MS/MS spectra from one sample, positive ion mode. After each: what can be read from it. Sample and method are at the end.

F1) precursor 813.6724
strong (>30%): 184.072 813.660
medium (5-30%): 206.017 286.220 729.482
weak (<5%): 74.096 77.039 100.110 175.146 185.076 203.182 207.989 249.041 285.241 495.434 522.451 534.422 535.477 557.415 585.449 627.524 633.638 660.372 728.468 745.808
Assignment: Unknown.

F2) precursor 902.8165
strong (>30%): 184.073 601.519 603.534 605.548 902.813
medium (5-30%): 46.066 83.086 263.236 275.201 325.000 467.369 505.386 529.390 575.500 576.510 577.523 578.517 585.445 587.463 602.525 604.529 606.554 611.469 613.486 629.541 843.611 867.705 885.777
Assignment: Precursor ion composition C57H108NO6+; no structure assigned.
Annotated peaks: 83.086 C6H11+; 263.236 C18H31O+; 275.201 C18H27O2+; 505.386 C31H53O5+; 575.500 C37H67O4+; 578.517 C36H68NO4+; 601.519 C39H69O4+; 603.534 C39H71O4+; 604.529 C38H70NO4+; 605.548 C39H73O4+; 902.813 precursor

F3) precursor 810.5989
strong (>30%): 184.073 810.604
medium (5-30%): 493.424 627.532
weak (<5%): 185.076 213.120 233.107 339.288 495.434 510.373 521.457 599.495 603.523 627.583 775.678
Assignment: PC 38:4, C46H84NO8P, [M+H]+; phosphatidylcholine by its class-specific fragments.
Annotated peaks: 184.073 C5H15NO4P+; 493.424 C31H57O4+; 627.532 C41H71O4+ loss of C5H14NO4P; 810.604 precursor

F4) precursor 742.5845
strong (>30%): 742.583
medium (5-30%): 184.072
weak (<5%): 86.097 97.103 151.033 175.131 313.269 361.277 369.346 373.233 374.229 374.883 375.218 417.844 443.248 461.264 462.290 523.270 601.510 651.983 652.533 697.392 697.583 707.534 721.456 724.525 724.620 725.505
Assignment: Unknown.

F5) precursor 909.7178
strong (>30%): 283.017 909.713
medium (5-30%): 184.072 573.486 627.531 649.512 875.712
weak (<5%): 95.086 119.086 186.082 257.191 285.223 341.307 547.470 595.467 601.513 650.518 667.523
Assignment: Not annotated.

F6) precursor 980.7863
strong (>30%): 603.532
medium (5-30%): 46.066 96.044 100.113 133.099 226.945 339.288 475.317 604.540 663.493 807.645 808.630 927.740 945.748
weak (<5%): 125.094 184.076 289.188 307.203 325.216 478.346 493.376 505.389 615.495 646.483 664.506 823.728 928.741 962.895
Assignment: No annotation.

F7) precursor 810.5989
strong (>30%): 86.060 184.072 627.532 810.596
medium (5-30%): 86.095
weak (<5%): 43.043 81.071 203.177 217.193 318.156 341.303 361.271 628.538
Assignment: Level 3: PC 38:4 | C46H84NO8P | [M+H]+.
Annotated peaks: 86.060 C4H8NO+; 184.072 C5H15NO4P+; 627.532 C41H71O4+ loss of C5H14NO4P; 810.596 precursor

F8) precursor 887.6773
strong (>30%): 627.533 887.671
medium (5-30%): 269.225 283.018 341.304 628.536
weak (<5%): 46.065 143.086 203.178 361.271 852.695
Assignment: No annotation.

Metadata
Source: Homo sapiens
Acquired on: 6545 Q-TOF LC/MS
Title: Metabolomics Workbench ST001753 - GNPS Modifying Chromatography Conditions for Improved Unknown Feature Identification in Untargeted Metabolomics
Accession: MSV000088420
